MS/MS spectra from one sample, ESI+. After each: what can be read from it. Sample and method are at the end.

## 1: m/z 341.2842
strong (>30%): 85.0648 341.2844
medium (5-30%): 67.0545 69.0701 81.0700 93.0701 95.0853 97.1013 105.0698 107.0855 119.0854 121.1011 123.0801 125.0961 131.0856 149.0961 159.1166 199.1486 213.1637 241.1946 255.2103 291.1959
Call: Tentative composition C24H37O+. (p = 0.77). It comes off at 4.4 min.
Peak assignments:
  341.2844: precursor
  255.2103: C19H27+ (C5H10O lost)
  241.1946: C18H25+
  213.1637: C16H21+
  199.1486: C15H19+
  159.1166: C12H15+
  149.0961: C10H13O+
  131.0856: C10H11+
  125.0961: C8H13O+
  123.0801: C8H11O+
  121.1011: C9H13+
  119.0854: C9H11+
  107.0855: C8H11+
  105.0698: C8H9+
  97.1013: C7H13+
  95.0853: C7H11+
  93.0701: C7H9+
  85.0648: C5H9O+
  81.0700: C6H9+
  69.0701: C5H9+
  67.0545: C5H7+

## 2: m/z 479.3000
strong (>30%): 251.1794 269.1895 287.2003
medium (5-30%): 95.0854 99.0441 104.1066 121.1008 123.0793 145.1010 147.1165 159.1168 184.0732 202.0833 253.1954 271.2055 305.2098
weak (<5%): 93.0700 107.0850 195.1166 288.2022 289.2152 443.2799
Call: Composition C27H43O7+; not identified further. (p = 0.94). It comes off at 4.4 min.
Peak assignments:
  443.2799: C27H39O5+ (2 H2O lost)
  305.2098: C19H29O3+
  287.2003: C19H27O2+
  271.2055: C19H27O+
  269.1895: C19H25O+
  253.1954: C19H25+
  251.1794: C19H23+
  195.1166: C15H15+
  159.1168: C12H15+
  147.1165: C11H15+
  145.1010: C11H13+
  121.1008: C9H13+
  99.0441: C5H7O2+
  95.0854: C7H11+
  93.0700: C7H9+

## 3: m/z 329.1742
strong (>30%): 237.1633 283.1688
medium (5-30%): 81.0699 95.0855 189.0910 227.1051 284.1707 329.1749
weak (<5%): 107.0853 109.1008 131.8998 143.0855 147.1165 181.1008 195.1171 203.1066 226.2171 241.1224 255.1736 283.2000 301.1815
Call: Composition C20H25O4+; not identified further. (p = 1.00). It comes off at 4.4 min.
Peak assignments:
  329.1749: precursor
  283.1688: C19H23O2+ (CH2O2 lost)
  255.1736: C18H23O+ (C2H2O3 lost)
  237.1633: C18H21+ (C2H4O4 lost)
  203.1066: C13H15O2+
  189.0910: C12H13O2+
  181.1008: C14H13+
  143.0855: C11H11+
  95.0855: C7H11+
  81.0699: C6H9+

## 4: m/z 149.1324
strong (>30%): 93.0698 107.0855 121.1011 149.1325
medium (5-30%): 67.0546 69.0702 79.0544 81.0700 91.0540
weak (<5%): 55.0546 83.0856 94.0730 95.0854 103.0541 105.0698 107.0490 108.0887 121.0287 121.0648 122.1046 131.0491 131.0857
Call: Composition C11H17+; not identified further. (p = 1.00). It comes off at 4.4 min.
Peak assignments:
  149.1325: precursor
  121.1011: C9H13+ (C2H4 lost)
  107.0855: C8H11+ (C3H6 lost)
  95.0854: C7H11+ (C4H6 lost)
  93.0698: C7H9+ (C4H8 lost)
  91.0540: C7H7+ (C4H10 lost)
  81.0700: C6H9+ (C5H8 lost)
  79.0544: C6H7+ (C5H10 lost)
  69.0702: C5H9+ (C6H8 lost)
  67.0546: C5H7+ (C6H10 lost)
  55.0546: C4H7+ (C7H10 lost)

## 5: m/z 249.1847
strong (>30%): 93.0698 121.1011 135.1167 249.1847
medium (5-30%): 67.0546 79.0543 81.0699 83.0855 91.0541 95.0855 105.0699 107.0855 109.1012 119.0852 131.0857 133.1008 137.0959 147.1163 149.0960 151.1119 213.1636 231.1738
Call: Composition C16H25O2+; not identified further. (p = 1.00). It comes off at 4.5 min.
Peak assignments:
  249.1847: precursor
  231.1738: C16H23O+ (H2O lost)
  213.1636: C16H21+ (2 H2O lost)
  151.1119: C10H15O+ (C6H10O lost)
  149.0960: C10H13O+
  147.1163: C11H15+
  137.0959: C9H13O+
  135.1167: C10H15+
  133.1008: C10H13+
  131.0857: C10H11+
  121.1011: C9H13+
  119.0852: C9H11+
  109.1012: C8H13+
  107.0855: C8H11+
  105.0699: C8H9+
  95.0855: C7H11+
  93.0698: C7H9+
  91.0541: C7H7+
  83.0855: C6H11+
  81.0699: C6H9+
  79.0543: C6H7+
  67.0546: C5H7+

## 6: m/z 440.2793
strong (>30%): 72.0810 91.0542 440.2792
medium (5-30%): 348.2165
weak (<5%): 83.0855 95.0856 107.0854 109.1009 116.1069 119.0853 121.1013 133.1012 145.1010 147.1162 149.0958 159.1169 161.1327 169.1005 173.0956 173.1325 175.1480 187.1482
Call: Composition C27H38NO4+; not identified further. (p = 0.92). It comes off at 4.5 min.
Peak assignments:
  440.2792: precursor
  348.2165: C20H30NO4+ (C7H8 lost)
  187.1482: C14H19+
  173.1325: C13H17+
  159.1169: C12H15+
  145.1010: C11H13+
  121.1013: C9H13+
  119.0853: C9H11+
  107.0854: C8H11+
  95.0856: C7H11+
  91.0542: C7H7+
  72.0810: C4H10N+

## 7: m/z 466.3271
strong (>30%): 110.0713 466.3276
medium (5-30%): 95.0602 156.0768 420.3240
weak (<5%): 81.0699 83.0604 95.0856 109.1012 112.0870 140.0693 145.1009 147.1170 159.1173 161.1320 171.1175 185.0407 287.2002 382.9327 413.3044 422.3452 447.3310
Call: Composition C25H44N3O5+; not identified further. (p = 0.99). It comes off at 4.5 min.
Peak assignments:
  466.3276: precursor
  287.2002: C19H27O2+
  159.1173: C12H15+
  156.0768: C6H10N3O2+
  145.1009: C11H13+
  112.0870: C5H10N3+
  110.0713: C5H8N3+
  109.1012: C8H13+
  95.0856: C7H11+
  95.0602: C5H7N2+
  83.0604: C4H7N2+

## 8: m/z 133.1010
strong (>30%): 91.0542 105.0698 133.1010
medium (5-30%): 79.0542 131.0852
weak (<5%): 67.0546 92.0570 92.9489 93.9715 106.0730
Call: Composition C10H13+; not identified further. (p = 1.00). It comes off at 4.5 min.
Peak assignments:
  133.1010: precursor
  105.0698: C8H9+ (C2H4 lost)
  91.0542: C7H7+ (C3H6 lost)
  79.0542: C6H7+ (C4H6 lost)

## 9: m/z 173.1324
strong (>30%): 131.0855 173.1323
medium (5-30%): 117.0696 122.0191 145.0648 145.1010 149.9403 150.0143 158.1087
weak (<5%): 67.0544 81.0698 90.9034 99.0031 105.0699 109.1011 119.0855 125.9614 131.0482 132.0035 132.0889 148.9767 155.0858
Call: Composition C13H17+; not identified further. (p = 1.00). It comes off at 4.5 min.
Ranked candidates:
  4,6,7-trimethyl-1,2,3,4-tetrahydronaphthalen-1-ol, Cc1cc2c(cc1C)C(O)CCC2C as [M+H-H2O]+: 0.10
  2,2,4,7-tetramethyl-1,3-dihydroinden-1-ol, Cc1ccc(C)c2c1CC(C)(C)C2O as [M+H-H2O]+: 0.04
  1,1,6-Trimethyl-1,2-dihydronaphthalene, Cc1ccc2c(c1)C=CCC2(C)C as [M+H]+: 0.03
  something else: 0.83
Peak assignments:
  173.1323: precursor
  158.1087: C12H14+•
  145.1010: C11H13+ (C2H4 lost)
  131.0855: C10H11+ (C3H6 lost)
  119.0855: C9H11+ (C4H6 lost)
  117.0696: C9H9+ (C4H8 lost)
  109.1011: C8H13+ (C5H4 lost)
  105.0699: C8H9+ (C5H8 lost)
  81.0698: C6H9+ (C7H8 lost)
  67.0544: C5H7+

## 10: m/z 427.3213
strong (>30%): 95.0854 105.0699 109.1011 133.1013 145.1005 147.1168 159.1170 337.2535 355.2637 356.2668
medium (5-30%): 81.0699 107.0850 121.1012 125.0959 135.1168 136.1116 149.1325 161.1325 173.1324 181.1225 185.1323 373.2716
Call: Composition C28H43O3+; not identified further. (p = 0.94). It comes off at 4.5 min.
Peak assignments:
  355.2637: C24H35O2+ (C4H8O lost)
  337.2535: C24H33O+ (C4H10O2 lost)
  185.1323: C14H17+
  181.1225: C11H17O2+
  173.1324: C13H17+
  161.1325: C12H17+
  159.1170: C12H15+
  149.1325: C11H17+
  147.1168: C11H15+
  145.1005: C11H13+
  135.1168: C10H15+
  133.1013: C10H13+
  125.0959: C8H13O+
  121.1012: C9H13+
  109.1011: C8H13+
  107.0850: C8H11+
  105.0699: C8H9+
  95.0854: C7H11+
  81.0699: C6H9+

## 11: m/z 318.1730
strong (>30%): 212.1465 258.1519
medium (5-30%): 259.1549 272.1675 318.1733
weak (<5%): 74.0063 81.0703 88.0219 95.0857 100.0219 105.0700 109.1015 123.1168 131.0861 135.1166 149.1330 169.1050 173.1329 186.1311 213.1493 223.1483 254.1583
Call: Ion C15H28NO4S+, likely [M+H]+ of C15H27NO4S; structure open. (p = 0.81). It comes off at 4.5 min.
Peak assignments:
  318.1733: precursor
  272.1675: C14H26NO2S+ (CH2O2 lost)
  258.1519: C13H24NO2S+ (C2H4O2 lost)
  212.1465: C12H22NS+

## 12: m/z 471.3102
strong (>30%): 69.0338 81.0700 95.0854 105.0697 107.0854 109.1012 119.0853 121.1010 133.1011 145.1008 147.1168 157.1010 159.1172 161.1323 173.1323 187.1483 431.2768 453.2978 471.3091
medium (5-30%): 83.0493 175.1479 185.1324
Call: Composition C29H43O5+; not identified further. (p = 0.99). It comes off at 4.5 min.
Peak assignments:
  471.3091: precursor
  453.2978: C29H41O4+ (H2O lost)
  187.1483: C14H19+
  185.1324: C14H17+
  175.1479: C13H19+
  173.1323: C13H17+
  161.1323: C12H17+
  159.1172: C12H15+
  157.1010: C12H13+
  147.1168: C11H15+
  145.1008: C11H13+
  133.1011: C10H13+
  121.1010: C9H13+
  119.0853: C9H11+
  109.1012: C8H13+
  107.0854: C8H11+
  105.0697: C8H9+
  95.0854: C7H11+
  83.0493: C5H7O+
  81.0700: C6H9+
  69.0338: C4H5O+

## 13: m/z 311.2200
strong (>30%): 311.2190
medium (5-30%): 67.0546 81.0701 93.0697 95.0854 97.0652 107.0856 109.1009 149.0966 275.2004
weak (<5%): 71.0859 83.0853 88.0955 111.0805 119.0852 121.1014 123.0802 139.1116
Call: No annotation. It comes off at 4.6 min.

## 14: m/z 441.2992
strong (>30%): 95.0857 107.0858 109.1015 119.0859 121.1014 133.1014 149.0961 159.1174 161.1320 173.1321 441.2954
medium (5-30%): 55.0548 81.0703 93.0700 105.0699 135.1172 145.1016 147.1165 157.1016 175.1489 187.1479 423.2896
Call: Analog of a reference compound (CC1(C(=O)O)CCC2(C)CCC3(C)C(=C2C1)CC(=O)C1C2(C)CCC(=O)C(C)(C)C2CCC13C); mass difference -28.0313, -C2H4. Formula C28H40O4, [M+H]+. Treat the relationship as a lead only. It comes off at 4.6 min.
Peak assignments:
  441.2954: precursor
  423.2896: C28H39O3+ (H2O lost)
  187.1479: C14H19+
  175.1489: C13H19+
  173.1321: C13H17+
  161.1320: C12H17+
  159.1174: C12H15+
  157.1016: C12H13+
  149.0961: C10H13O+
  147.1165: C11H15+
  145.1016: C11H13+
  135.1172: C10H15+
  133.1014: C10H13+
  121.1014: C9H13+
  119.0859: C9H11+
  109.1015: C8H13+
  107.0858: C8H11+
  105.0699: C8H9+
  95.0857: C7H11+
  93.0700: C7H9+
  81.0703: C6H9+

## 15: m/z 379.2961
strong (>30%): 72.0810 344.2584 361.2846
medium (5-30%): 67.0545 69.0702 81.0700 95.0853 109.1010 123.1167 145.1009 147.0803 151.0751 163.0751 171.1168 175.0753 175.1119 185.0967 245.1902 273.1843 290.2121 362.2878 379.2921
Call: Ion C22H39N2O3+, likely [M+H]+ of C22H38N2O3; structure open. (p = 0.89). It comes off at 4.6 min.
Peak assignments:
  379.2921: precursor
  361.2846: C22H37N2O2+ (H2O lost)
  344.2584: C22H34NO2+ (H2O + NH3 lost)
  290.2121: C18H28NO2+ (C4H11NO lost)
  245.1902: C17H25O+
  185.0967: C13H13O+
  175.1119: C12H15O+
  175.0753: C11H11O2+
  171.1168: C13H15+
  163.0751: C10H11O2+
  151.0751: C9H11O2+
  147.0803: C10H11O+
  145.1009: C11H13+
  123.1167: C9H15+
  109.1010: C8H13+
  95.0853: C7H11+
  81.0700: C6H9+
  72.0810: C4H10N+
  69.0702: C5H9+
  67.0545: C5H7+

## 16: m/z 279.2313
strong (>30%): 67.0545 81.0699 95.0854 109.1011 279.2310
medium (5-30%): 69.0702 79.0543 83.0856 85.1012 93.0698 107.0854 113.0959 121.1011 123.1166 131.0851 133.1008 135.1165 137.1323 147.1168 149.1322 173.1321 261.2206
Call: Composition C18H31O2+; not identified further. (p = 1.00). It comes off at 4.6 min.
Peak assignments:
  279.2310: precursor
  261.2206: C18H29O+ (H2O lost)
  149.1322: C11H17+
  147.1168: C11H15+
  137.1323: C10H17+
  135.1165: C10H15+
  133.1008: C10H13+
  131.0851: C10H11+
  123.1166: C9H15+
  121.1011: C9H13+
  113.0959: C7H13O+
  109.1011: C8H13+
  107.0854: C8H11+
  95.0854: C7H11+
  93.0698: C7H9+
  85.1012: C6H13+
  83.0856: C6H11+
  81.0699: C6H9+
  79.0543: C6H7+
  69.0702: C5H9+
  67.0545: C5H7+

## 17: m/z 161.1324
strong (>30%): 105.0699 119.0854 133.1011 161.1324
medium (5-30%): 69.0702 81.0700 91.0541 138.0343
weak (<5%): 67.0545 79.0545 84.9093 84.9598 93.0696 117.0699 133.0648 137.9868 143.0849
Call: Composition C12H17+; not identified further. (p = 1.00). It comes off at 4.6 min.
Peak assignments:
  161.1324: precursor
  133.1011: C10H13+ (C2H4 lost)
  119.0854: C9H11+ (C3H6 lost)
  117.0699: C9H9+ (C3H8 lost)
  105.0699: C8H9+ (C4H8 lost)
  93.0696: C7H9+ (C5H8 lost)
  91.0541: C7H7+ (C5H10 lost)
  81.0700: C6H9+ (C6H8 lost)
  79.0545: C6H7+ (C6H10 lost)
  69.0702: C5H9+ (C7H8 lost)
  67.0545: C5H7+ (C7H10 lost)

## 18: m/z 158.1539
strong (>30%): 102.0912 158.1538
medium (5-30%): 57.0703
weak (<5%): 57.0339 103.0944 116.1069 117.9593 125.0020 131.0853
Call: Ion C9H20NO+, likely [M+H]+ of C9H19NO; structure open. (p = 0.98). It comes off at 4.6 min.
Peak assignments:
  158.1538: precursor
  102.0912: C5H12NO+ (C4H8 lost)
  57.0703: C4H9+

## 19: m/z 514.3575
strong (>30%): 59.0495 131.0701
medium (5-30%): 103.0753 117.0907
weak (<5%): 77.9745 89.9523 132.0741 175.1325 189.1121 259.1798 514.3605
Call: Ion C24H52NO10+, likely [M+NH4]+ of C24H48O10; structure open. (p = 0.98). It comes off at 4.6 min.
Ranked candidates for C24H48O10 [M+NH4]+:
  CC(O)COC(C)COC(C)COC(C)COC(C)COC(C)COC(C)COC(C)C(=O)O (in silico): 0.16
  CC(O)COC(C)COC(C)COC(C)C(=O)OC(C)COC(C)COC(C)COC(C)CO: 0.08
  CC(O)COC(C)COC(C)COC(C)COC(C)COC(C)COC(C)COCCC(=O)O: 0.04
  something else: 0.72
Peak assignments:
  514.3605: precursor
  131.0701: C6H11O3+
  117.0907: C6H13O2+
  103.0753: C5H11O2+
  59.0495: C3H7O+

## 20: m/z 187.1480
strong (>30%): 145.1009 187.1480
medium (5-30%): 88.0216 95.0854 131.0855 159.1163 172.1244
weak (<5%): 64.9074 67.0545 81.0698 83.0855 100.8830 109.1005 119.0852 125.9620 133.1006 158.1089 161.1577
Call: Composition C14H19+; not identified further. (p = 1.00). It comes off at 4.7 min.
Peak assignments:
  187.1480: precursor
  172.1244: C13H16+•
  159.1163: C12H15+ (C2H4 lost)
  145.1009: C11H13+ (C3H6 lost)
  133.1006: C10H13+ (C4H6 lost)
  131.0855: C10H11+ (C4H8 lost)
  119.0852: C9H11+ (C5H8 lost)
  109.1005: C8H13+ (C6H6 lost)
  95.0854: C7H11+ (C7H8 lost)
  83.0855: C6H11+
  81.0698: C6H9+
  67.0545: C5H7+

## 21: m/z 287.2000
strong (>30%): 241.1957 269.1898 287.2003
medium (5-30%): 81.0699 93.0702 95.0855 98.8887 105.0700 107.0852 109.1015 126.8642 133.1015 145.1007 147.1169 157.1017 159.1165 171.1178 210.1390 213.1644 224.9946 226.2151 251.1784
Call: Composition C19H27O2+; not identified further. (p = 1.00). It comes off at 4.7 min.
Peak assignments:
  287.2003: precursor
  269.1898: C19H25O+ (H2O lost)
  251.1784: C19H23+ (2 H2O lost)
  241.1957: C18H25+ (CH2O2 lost)
  213.1644: C16H21+ (C3H6O2 lost)
  159.1165: C12H15+
  157.1017: C12H13+
  147.1169: C11H15+
  145.1007: C11H13+
  133.1015: C10H13+
  109.1015: C8H13+
  107.0852: C8H11+
  105.0700: C8H9+
  95.0855: C7H11+
  93.0702: C7H9+
  81.0699: C6H9+

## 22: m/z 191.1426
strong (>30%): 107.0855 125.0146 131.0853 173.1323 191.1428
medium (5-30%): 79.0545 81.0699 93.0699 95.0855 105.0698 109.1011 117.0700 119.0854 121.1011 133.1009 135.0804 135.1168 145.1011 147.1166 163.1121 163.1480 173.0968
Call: Composition C13H19O+; not identified further. (p = 1.00). It comes off at 4.7 min.
Peak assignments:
  191.1428: precursor
  173.1323: C13H17+ (H2O lost)
  163.1480: C12H19+ (CO lost)
  163.1121: C11H15O+ (C2H4 lost)
  147.1166: C11H15+ (C2H4O lost)
  145.1011: C11H13+ (C2H6O lost)
  135.1168: C10H15+ (C3H4O lost)
  135.0804: C9H11O+ (C4H8 lost)
  133.1009: C10H13+ (C3H6O lost)
  131.0853: C10H11+ (C3H8O lost)
  121.1011: C9H13+ (C4H6O lost)
  119.0854: C9H11+ (C4H8O lost)
  117.0700: C9H9+ (C4H10O lost)
  109.1011: C8H13+ (C5H6O lost)
  107.0855: C8H11+ (C5H8O lost)
  105.0698: C8H9+ (C5H10O lost)
  95.0855: C7H11+ (C6H8O lost)
  93.0699: C7H9+ (C6H10O lost)
  81.0699: C6H9+
  79.0545: C6H7+

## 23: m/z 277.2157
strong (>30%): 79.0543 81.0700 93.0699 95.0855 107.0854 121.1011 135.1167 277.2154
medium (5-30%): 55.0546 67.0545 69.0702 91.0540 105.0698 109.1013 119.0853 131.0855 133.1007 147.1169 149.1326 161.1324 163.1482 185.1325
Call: Lipid FA 18:3;O (C18H30O3, [M+H-H2O]+), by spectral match. It comes off at 4.7 min.
Peak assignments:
  277.2154: precursor
  163.1482: C12H19+
  161.1324: C12H17+
  149.1326: C11H17+
  147.1169: C11H15+
  135.1167: C10H15+
  133.1007: C10H13+
  131.0855: C10H11+
  121.1011: C9H13+
  119.0853: C9H11+
  109.1013: C8H13+
  107.0854: C8H11+
  105.0698: C8H9+
  95.0855: C7H11+
  93.0699: C7H9+
  91.0540: C7H7+
  81.0700: C6H9+
  79.0543: C6H7+
  69.0702: C5H9+
  67.0545: C5H7+
  55.0546: C4H7+

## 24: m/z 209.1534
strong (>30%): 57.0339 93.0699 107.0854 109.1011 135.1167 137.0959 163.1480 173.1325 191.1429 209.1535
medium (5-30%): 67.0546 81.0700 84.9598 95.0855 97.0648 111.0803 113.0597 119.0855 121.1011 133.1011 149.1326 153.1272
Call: Composition C13H21O2+; not identified further. (p = 1.00). It comes off at 4.7 min.
Peak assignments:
  209.1535: precursor
  191.1429: C13H19O+ (H2O lost)
  173.1325: C13H17+ (2 H2O lost)
  163.1480: C12H19+ (CH2O2 lost)
  153.1272: C10H17O+ (C3H4O lost)
  149.1326: C11H17+ (C2H4O2 lost)
  137.0959: C9H13O+ (C4H8O lost)
  135.1167: C10H15+ (C3H6O2 lost)
  133.1011: C10H13+ (C3H8O2 lost)
  121.1011: C9H13+ (C4H8O2 lost)
  119.0855: C9H11+ (C4H10O2 lost)
  113.0597: C6H9O2+ (C7H12 lost)
  111.0803: C7H11O+ (C6H10O lost)
  109.1011: C8H13+
  107.0854: C8H11+
  97.0648: C6H9O+
  95.0855: C7H11+
  93.0699: C7H9+
  81.0700: C6H9+
  67.0546: C5H7+
  57.0339: C3H5O+

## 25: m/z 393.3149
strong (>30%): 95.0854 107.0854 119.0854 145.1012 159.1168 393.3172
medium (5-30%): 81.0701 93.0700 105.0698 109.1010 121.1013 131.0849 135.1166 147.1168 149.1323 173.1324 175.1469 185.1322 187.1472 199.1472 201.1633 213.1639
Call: Composition C28H41O+; not identified further. (p = 0.99). It comes off at 4.7 min.
Peak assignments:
  393.3172: precursor
  213.1639: C16H21+
  201.1633: C15H21+
  199.1472: C15H19+
  187.1472: C14H19+
  185.1322: C14H17+
  173.1324: C13H17+
  159.1168: C12H15+
  149.1323: C11H17+
  147.1168: C11H15+
  145.1012: C11H13+
  135.1166: C10H15+
  131.0849: C10H11+
  121.1013: C9H13+
  119.0854: C9H11+
  109.1010: C8H13+
  107.0854: C8H11+
  105.0698: C8H9+
  95.0854: C7H11+
  93.0700: C7H9+
  81.0701: C6H9+

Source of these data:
Organism or sample type: Mus musculus
MS platform: Q Exactive
Latitude and longitude as deposited: 42.06 N, 87.67 W
Material: stool
Treatment: BBS (control)
Method: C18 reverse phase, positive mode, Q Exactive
Time: surgery
Sleep: sleep deprivation
Extract: methanol-water (1:1)
Strain: C57BL/6N
Data set: ONR Primary - Stool
